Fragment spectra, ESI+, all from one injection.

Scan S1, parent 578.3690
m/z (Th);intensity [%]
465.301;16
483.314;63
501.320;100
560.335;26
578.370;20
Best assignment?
The ion is C32H52NO8+. Likely class: Steroids and steroid derivatives.
Peak assignments: 465.301 C30H41O4+ (C2H11NO4 lost) | 483.314 C30H43O5+ (C2H9NO3 lost) | 501.320 C30H45O6+ (C2H7NO2 lost) | 560.335 C32H48O8+• | 578.370 C32H52NO8+ (precursor)
Candidates for C32H48O8 [M+NH4]+, with the chance of each: Cucurbitacin q1, CC(=O)OC(C)(C)C=CC(=O)C(C)(O)C1C(O)CC2(C)C3CC=C4C(CC(O)C(O)C4(C)C)C3(C)C(=O)CC12C: 0.30 | Dihydrocucurbitacin b, CC(=O)OC(C)(C)CCC(=O)C(C)(O)C1C(O)CC2(C)C3CC=C4C(CC(O)C(=O)C4(C)C)C3(C)C(=O)CC12C: 0.28 | 23,24-dihydroisocucurbitacin B, CC(=O)OC(C)(C)CCC(=O)C(C)(O)C1C(O)CC2(C)C3CC=C4C(CC(=O)C(O)C4(C)C)C3(C)C(=O)CC12C: 0.15 | not listed: 0.27

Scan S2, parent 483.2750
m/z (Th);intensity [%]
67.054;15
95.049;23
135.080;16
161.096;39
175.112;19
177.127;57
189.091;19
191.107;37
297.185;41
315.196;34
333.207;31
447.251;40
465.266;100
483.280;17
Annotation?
The ion is best explained as C29H39O6+.
Peak assignments: 67.054 C5H7+ | 95.049 C6H7O+ | 135.080 C9H11O+ | 161.096 C11H13O+ | 175.112 C12H15O+ | 177.127 C12H17O+ | 189.091 C12H13O2+ | 191.107 C12H15O2+ | 297.185 C20H25O2+ (C9H14O4 lost) | 315.196 C20H27O3+ (C9H12O3 lost) | 333.207 C20H29O4+ (C9H10O2 lost) | 465.266 C29H37O5+ (H2O lost) | 483.280 C29H39O6+ (precursor)

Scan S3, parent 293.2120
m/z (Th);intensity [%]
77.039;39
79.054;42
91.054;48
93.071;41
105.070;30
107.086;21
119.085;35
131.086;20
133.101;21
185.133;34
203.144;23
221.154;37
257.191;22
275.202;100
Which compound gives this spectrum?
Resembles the [M+H]+ spectrum of Androsterone (CC12CCC3C(CCC4CC(O)CCC43C)C1CCC2=O, m/z 291.2319); the precursor differs by +O -CH2. That gives C18H28O3 ([M+H]+). The link is tentative.
Peak assignments: 77.039 C6H5+ | 79.054 C6H7+ | 91.054 C7H7+ | 93.071 C7H9+ | 105.070 C8H9+ (C10H20O3 lost) | 107.086 C8H11+ (C10H18O3 lost) | 119.085 C9H11+ (C9H18O3 lost) | 131.086 C10H11+ (C8H18O3 lost) | 133.101 C10H13+ (C8H16O3 lost) | 257.191 C18H25O+ (2 H2O lost)

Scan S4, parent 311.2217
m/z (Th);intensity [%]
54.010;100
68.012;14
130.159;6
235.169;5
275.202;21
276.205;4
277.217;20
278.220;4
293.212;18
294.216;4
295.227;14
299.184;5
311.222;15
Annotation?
Tentative composition C18H31O4+. Another ion of the same compound would help confirm this.
Peak assignments: 235.169 C15H23O2+ (C3H8O2 lost) | 275.202 C18H27O2+ (2 H2O lost) | 293.212 C18H29O3+ (H2O lost) | 311.222 C18H31O4+ (precursor)

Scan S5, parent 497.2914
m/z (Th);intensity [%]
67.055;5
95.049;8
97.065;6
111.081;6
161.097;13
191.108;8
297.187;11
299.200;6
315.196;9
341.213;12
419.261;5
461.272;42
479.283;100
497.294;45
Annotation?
The ion is C30H41O6+.
Peak assignments: 67.055 C5H7+ | 95.049 C6H7O+ | 97.065 C6H9O+ | 111.081 C7H11O+ | 161.097 C11H13O+ | 297.187 C20H25O2+ | 299.200 C20H27O2+ (C10H14O4 lost) | 315.196 C20H27O3+ (C10H14O3 lost) | 341.213 C22H29O3+ (C8H12O3 lost) | 461.272 C30H37O4+ (2 H2O lost) | 479.283 C30H39O5+ (H2O lost) | 497.294 C30H41O6+ (precursor)

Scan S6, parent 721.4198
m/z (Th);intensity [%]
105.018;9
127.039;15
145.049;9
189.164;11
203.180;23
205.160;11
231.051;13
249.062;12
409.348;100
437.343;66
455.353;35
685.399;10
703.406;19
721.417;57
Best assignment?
Ion C39H61O12+, likely [M+H]+ of C39H60O12; structure open. Likely class: Prenol lipids.
Peak assignments: 105.018 C3H5O4+ | 127.039 C6H7O3+ | 145.049 C6H9O4+ | 189.164 C14H21+ | 203.180 C15H23+ | 205.160 C14H21O+ | 231.051 C9H11O7+ | 249.062 C9H13O8+ | 409.348 C29H45O+ | 437.343 C30H45O2+ | 455.353 C30H47O3+ | 685.399 C39H57O10+ (2 H2O lost) | 703.406 C39H59O11+ (H2O lost) | 721.417 C39H61O12+ (precursor)

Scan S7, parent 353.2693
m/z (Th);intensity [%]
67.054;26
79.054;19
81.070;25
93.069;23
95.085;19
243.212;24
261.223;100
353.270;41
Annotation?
The ion is C21H37O4+.
Peak assignments: 67.054 C5H7+ | 79.054 C6H7+ | 81.070 C6H9+ | 93.069 C7H9+ | 95.085 C7H11+ | 243.212 C18H27+ (C3H10O4 lost) | 261.223 C18H29O+ (C3H8O3 lost) | 353.270 C21H37O4+ (precursor)

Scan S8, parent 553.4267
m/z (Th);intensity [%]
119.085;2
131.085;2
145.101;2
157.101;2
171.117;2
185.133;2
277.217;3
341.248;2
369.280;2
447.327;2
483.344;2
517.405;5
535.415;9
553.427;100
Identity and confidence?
Tentative composition C36H57O4+.
Peak assignments: 119.085 C9H11+ | 131.085 C10H11+ | 145.101 C11H13+ | 157.101 C12H13+ | 171.117 C13H15+ | 185.133 C14H17+ | 277.217 C18H29O2+ | 341.248 C23H33O2+ | 369.280 C25H37O2+ (C11H20O2 lost) | 517.405 C36H53O2+ (2 H2O lost) | 535.415 C36H55O3+ (H2O lost) | 553.427 C36H57O4+ (precursor)

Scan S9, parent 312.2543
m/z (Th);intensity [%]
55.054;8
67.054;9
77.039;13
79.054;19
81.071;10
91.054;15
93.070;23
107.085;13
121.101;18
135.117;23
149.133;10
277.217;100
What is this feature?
The ion is C18H34NO3+.
Peak assignments: 55.054 C4H7+ | 67.054 C5H7+ | 77.039 C6H5+ | 79.054 C6H7+ | 81.071 C6H9+ | 91.054 C7H7+ | 93.070 C7H9+ | 107.085 C8H11+ | 121.101 C9H13+ (C9H21NO3 lost) | 135.117 C10H15+ (C8H19NO3 lost) | 149.133 C11H17+ (C7H17NO3 lost) | 277.217 C18H29O2+ (H2O + NH3 lost)

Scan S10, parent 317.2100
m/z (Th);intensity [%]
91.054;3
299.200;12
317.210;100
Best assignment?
The ion is C18H30NaO3+. Another ion of the same compound would help confirm this.
Peak assignments: 91.054 C7H7+ | 299.200 C18H28NaO2+ (H2O lost) | 317.210 C18H30NaO3+ (precursor)

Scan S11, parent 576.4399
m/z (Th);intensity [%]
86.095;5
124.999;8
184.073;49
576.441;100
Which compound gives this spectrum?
The ion is C31H63NO6P+.
Peak assignments: 124.999 C2H6O4P+ | 184.073 C5H15NO4P+ | 576.441 C31H63NO6P+ (precursor)

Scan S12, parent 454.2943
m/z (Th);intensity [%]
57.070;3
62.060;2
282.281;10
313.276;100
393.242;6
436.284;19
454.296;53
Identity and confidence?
LPE 16:0, C21H44NO7P, [M+H]+; lysophosphatidylethanolamine by its class-specific fragments.
Peak assignments: 282.281 C18H36NO+ (C3H9O6P lost) | 313.276 C19H37O3+ (C2H8NO4P lost) | 393.242 C19H38O6P+ (C2H7NO lost) | 436.284 C21H43NO6P+ (H2O lost) | 454.296 C21H45NO7P+ (precursor)

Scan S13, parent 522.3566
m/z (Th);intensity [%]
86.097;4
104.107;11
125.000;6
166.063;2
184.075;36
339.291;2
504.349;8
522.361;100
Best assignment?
Fragments are those of a lysophosphatidylcholine. Mass fits LPC 18:1, C26H52NO7P, as [M+H]+.
Peak assignments: 86.097 C5H12N+ | 104.107 C5H14NO+ | 125.000 C2H6O4P+ | 166.063 C5H13NO3P+ | 339.291 C21H39O3+ (C5H14NO4P lost) | 522.361 C26H53NO7P+ (precursor)

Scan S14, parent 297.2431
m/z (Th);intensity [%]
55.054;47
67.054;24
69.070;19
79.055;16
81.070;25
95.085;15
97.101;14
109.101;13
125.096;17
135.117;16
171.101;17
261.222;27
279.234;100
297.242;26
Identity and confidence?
The ion is C18H33O3+.
Peak assignments: 55.054 C4H7+ | 67.054 C5H7+ | 69.070 C5H9+ | 79.055 C6H7+ | 81.070 C6H9+ | 95.085 C7H11+ | 97.101 C7H13+ | 109.101 C8H13+ (C10H20O3 lost) | 125.096 C8H13O+ (C10H20O2 lost) | 135.117 C10H15+ (C8H18O3 lost) | 171.101 C9H15O3+ (C9H18 lost) | 261.222 C18H29O+ (2 H2O lost) | 279.234 C18H31O2+ (H2O lost) | 297.242 C18H33O3+ (precursor)

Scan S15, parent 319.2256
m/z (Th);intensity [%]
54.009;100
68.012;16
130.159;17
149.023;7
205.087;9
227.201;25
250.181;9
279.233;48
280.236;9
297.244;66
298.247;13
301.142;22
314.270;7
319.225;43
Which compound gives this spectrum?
The ion is C18H32NaO3+. Another ion of the same compound would help confirm this.
Peak assignments: 227.201 C14H27O2+ (C4H5NaO lost) | 279.233 C18H31O2+ (HNaO lost) | 319.225 C18H32NaO3+ (precursor)

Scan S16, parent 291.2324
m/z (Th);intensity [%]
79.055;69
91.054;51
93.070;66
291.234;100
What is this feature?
The ion is C19H31O2+.
Peak assignments: 79.055 C6H7+ | 91.054 C7H7+ | 93.070 C7H9+ (C12H22O2 lost) | 291.234 C19H31O2+ (precursor)

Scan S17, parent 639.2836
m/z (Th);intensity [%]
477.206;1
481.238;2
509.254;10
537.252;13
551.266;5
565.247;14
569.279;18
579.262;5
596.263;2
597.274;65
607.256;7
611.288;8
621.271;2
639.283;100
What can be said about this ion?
The ion is C36H39N4O7+. Likely class: Tetrapyrroles and derivatives.
Peak assignments: 537.252 C32H33N4O4+ (C4H6O3 lost) | 551.266 C33H35N4O4+ (C3H4O3 lost) | 565.247 C33H33N4O5+ (C3H6O2 lost) | 569.279 C33H37N4O5+ (C3H2O2 lost) | 579.262 C34H35N4O5+ (C2H4O2 lost) | 597.274 C34H37N4O6+ (C2H2O lost) | 607.256 C35H35N4O6+ (CH4O lost) | 611.288 C35H39N4O6+ (CO lost) | 639.283 C36H39N4O7+ (precursor)

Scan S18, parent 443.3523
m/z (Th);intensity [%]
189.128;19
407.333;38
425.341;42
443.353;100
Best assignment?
The ion is C29H47O3+.
Peak assignments: 189.128 C13H17O+ | 407.333 C29H43O+ (2 H2O lost) | 425.341 C29H45O2+ (H2O lost) | 443.353 C29H47O3+ (precursor)

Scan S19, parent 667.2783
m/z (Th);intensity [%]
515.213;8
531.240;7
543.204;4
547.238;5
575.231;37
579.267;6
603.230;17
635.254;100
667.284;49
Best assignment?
Ion C37H39N4O8+, likely [M+H]+ of C37H38N4O8; structure open. Likely class: Tetrapyrroles and derivatives.
Peak assignments: 515.213 C25H31N4O8+ (C12H8 lost) | 543.204 C32H31O8+ (C5H8N4 lost) | 547.238 C33H31N4O4+ (C4H8O4 lost) | 575.231 C34H31N4O5+ (C3H8O3 lost) | 635.254 C36H35N4O7+ (CH4O lost) | 667.284 C37H39N4O8+ (precursor)

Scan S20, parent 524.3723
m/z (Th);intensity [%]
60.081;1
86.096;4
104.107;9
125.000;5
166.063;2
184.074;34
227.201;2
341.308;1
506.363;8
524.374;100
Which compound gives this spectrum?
Fragments are those of a lysophosphatidylcholine. Mass fits LPC 18:0, C26H54NO7P, as [M+H]+.
Peak assignments: 86.096 C5H12N+ | 104.107 C5H14NO+ | 125.000 C2H6O4P+ | 166.063 C5H13NO3P+ | 184.074 C5H15NO4P+ | 227.201 C14H27O2+ | 506.363 C26H53NO6P+ (H2O lost) | 524.374 C26H55NO7P+ (precursor)
